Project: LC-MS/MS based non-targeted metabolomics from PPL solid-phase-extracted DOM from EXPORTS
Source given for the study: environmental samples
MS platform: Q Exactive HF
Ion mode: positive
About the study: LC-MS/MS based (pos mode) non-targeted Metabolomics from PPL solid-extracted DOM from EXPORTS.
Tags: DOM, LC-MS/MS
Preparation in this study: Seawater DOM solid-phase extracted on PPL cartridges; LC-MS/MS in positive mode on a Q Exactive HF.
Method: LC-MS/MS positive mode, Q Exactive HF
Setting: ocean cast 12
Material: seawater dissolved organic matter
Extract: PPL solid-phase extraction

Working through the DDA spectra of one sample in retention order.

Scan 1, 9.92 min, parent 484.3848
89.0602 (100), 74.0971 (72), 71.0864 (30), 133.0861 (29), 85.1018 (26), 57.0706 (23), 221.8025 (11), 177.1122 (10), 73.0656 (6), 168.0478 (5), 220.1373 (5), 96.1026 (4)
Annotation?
The ion is C24H54NO8+. Likely class: Organooxygen compounds. (p = 0.92).
Peak assignments: 57.0706 C4H9+ | 71.0864 C5H11+ | 73.0656 C4H9O+ | 85.1018 C6H13+ | 89.0602 C4H9O2+ | 133.0861 C6H13O3+ | 177.1122 C8H17O4+

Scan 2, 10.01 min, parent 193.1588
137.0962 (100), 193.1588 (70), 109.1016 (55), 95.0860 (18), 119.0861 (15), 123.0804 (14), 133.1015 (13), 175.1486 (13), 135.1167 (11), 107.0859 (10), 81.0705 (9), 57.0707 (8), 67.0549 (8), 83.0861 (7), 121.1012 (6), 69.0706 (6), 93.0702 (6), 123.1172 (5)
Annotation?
C13H21O+; most likely C13H20O as [M+H]+. No structure assigned. (p = 0.79).
Ranked candidates for C13H20O [M+H]+: beta-ionone, CC(=O)C=CC1=C(C)CCCC1(C)C 0.29 | 2-methyl-3-(2,6,6-trimethylcyclohex-2-en-1-yl)prop-2-enal, CC(C=O)=CC1C(C)=CCCC1(C)C 0.04 | 3a,6-dimethyl-6a-propan-2-yl-3,4-dihydro-1H-pentalen-2-one, CC1=CCC2(C)CC(=O)CC12C(C)C 0.04 | CC(C)=C1CCC2(C)CC(=O)CC12C 0.03 | something else 0.60
Peak assignments: 57.0707 C4H9+ | 67.0549 C5H7+ | 69.0706 C5H9+ | 81.0705 C6H9+ | 83.0861 C6H11+ | 93.0702 C7H9+ | 95.0860 C7H11+ (C6H10O lost) | 107.0859 C8H11+ (C5H10O lost) | 109.1016 C8H13+ (C5H8O lost) | 119.0861 C9H11+ (C4H10O lost) | 121.1012 C9H13+ (C4H8O lost) | 123.0804 C8H11O+ (C5H10 lost) | 123.1172 C9H15+ (C4H6O lost) | 133.1015 C10H13+ (C3H8O lost) | 135.1167 C10H15+ (C3H6O lost) | 137.0962 C9H13O+ (C4H8 lost) | 175.1486 C13H19+ (H2O lost) | 193.1588 C13H21O+ (precursor)

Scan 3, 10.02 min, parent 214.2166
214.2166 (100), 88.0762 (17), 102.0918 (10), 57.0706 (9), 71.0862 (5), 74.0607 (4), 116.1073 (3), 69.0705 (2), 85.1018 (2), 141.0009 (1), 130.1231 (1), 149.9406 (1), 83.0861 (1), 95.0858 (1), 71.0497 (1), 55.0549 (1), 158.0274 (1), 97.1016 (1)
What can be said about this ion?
C13H28NO+; most likely C13H27NO as [M+H]+. No structure assigned. (p = 0.97).
Ranked candidates for C13H27NO [M+H]+: Tridecanamide, CCCCCCCCCCCCC(N)=O 0.50 | something else 0.50
Peak assignments: 55.0549 C4H7+ | 57.0706 C4H9+ | 69.0705 C5H9+ | 71.0497 C4H7O+ | 71.0862 C5H11+ | 74.0607 C3H8NO+ | 83.0861 C6H11+ | 85.1018 C6H13+ | 88.0762 C4H10NO+ | 95.0858 C7H11+ | 97.1016 C7H13+ | 102.0918 C5H12NO+ | 116.1073 C6H14NO+ (C7H14 lost) | 130.1231 C7H16NO+ (C6H12 lost) | 214.2166 C13H28NO+ (precursor)

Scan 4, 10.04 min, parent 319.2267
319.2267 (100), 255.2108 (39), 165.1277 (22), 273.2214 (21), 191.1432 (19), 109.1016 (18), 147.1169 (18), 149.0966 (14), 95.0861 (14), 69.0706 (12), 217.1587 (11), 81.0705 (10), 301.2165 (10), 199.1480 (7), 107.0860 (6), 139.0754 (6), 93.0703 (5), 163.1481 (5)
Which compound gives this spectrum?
C20H31O3+; most likely C20H30O3 as [M+H]+. No structure assigned. (p = 0.93).
Peak assignments: 69.0706 C5H9+ | 81.0705 C6H9+ | 93.0703 C7H9+ | 95.0861 C7H11+ | 107.0860 C8H11+ | 109.1016 C8H13+ | 139.0754 C8H11O2+ | 147.1169 C11H15+ | 149.0966 C10H13O+ | 163.1481 C12H19+ | 165.1277 C11H17O+ | 191.1432 C13H19O+ | 199.1480 C15H19+ | 217.1587 C15H21O+ | 255.2108 C19H27+ (CH2O2 + H2O lost) | 273.2214 C19H29O+ (CH2O2 lost) | 301.2165 C20H29O2+ (H2O lost) | 319.2267 C20H31O3+ (precursor)

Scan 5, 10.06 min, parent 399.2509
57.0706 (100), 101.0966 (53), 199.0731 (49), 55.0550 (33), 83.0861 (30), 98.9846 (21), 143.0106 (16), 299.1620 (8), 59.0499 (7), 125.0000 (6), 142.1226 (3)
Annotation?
[M+H]+, C18H39O7P, CCCCOCCOP(=O)(OCCOCCCC)OCCOCCCC, Tri(butoxyethyl)phosphate [level 2] Stereochemistry is not determined.
Peak assignments: 55.0550 C4H7+ | 57.0706 C4H9+ | 59.0499 C3H7O+ | 83.0861 C6H11+ | 98.9846 H4O4P+ | 101.0966 C6H13O+ | 125.0000 C2H6O4P+ | 143.0106 C2H8O5P+ | 199.0731 C6H16O5P+ | 299.1620 C12H28O6P+

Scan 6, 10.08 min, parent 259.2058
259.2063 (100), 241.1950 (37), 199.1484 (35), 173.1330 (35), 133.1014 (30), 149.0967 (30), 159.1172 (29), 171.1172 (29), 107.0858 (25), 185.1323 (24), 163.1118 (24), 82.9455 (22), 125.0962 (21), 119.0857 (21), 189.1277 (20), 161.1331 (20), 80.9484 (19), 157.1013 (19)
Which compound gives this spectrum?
The ion is C18H27O+. (p = 1.00).
Peak assignments: 107.0858 C8H11+ | 119.0857 C9H11+ | 125.0962 C8H13O+ | 133.1014 C10H13+ | 149.0967 C10H13O+ | 157.1013 C12H13+ | 159.1172 C12H15+ | 161.1331 C12H17+ (C6H10O lost) | 163.1118 C11H15O+ (C7H12 lost) | 171.1172 C13H15+ (C5H12O lost) | 173.1330 C13H17+ (C5H10O lost) | 185.1323 C14H17+ (C4H10O lost) | 189.1277 C13H17O+ (C5H10 lost) | 199.1484 C15H19+ (C3H8O lost) | 241.1950 C18H25+ (H2O lost) | 259.2063 C18H27O+ (precursor)

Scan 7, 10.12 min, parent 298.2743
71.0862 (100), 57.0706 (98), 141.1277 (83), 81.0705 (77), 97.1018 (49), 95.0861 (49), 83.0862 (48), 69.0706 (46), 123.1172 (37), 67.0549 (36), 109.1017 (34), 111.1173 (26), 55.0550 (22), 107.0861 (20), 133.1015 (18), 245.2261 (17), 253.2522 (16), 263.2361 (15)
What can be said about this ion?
The ion is C18H36NO2+. Likely class: Fatty Acyls. (p = 1.00).
Peak assignments: 55.0550 C4H7+ | 57.0706 C4H9+ | 67.0549 C5H7+ | 69.0706 C5H9+ | 71.0862 C5H11+ | 81.0705 C6H9+ | 83.0862 C6H11+ | 95.0861 C7H11+ | 97.1018 C7H13+ | 107.0861 C8H11+ | 109.1017 C8H13+ | 111.1173 C8H15+ | 123.1172 C9H15+ | 133.1015 C10H13+ | 141.1277 C9H17O+

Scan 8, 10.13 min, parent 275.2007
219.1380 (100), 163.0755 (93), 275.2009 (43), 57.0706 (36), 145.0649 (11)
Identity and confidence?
C18H27O2+; most likely C18H26O2 as [M+H]+. No structure assigned. Likely class: Benzene and substituted derivatives. (p = 0.92).
Ranked candidates for C18H26O2 [M+H]+: 4-(3,5-ditert-butyl-4-hydroxyphenyl)but-3-en-2-one, CC(=O)C=Cc1cc(C(C)(C)C)c(O)c(C(C)(C)C)c1 0.20 | 3-(3,5-ditert-butyl-4-hydroxyphenyl)-2-methylprop-2-enal, CC(C=O)=Cc1cc(C(C)(C)C)c(O)c(C(C)(C)C)c1 0.15 | something else 0.65
Peak assignments: 57.0706 C4H9+ | 145.0649 C10H9O+ | 163.0755 C10H11O2+ | 219.1380 C14H19O2+ (C4H8 lost) | 275.2009 C18H27O2+ (precursor)
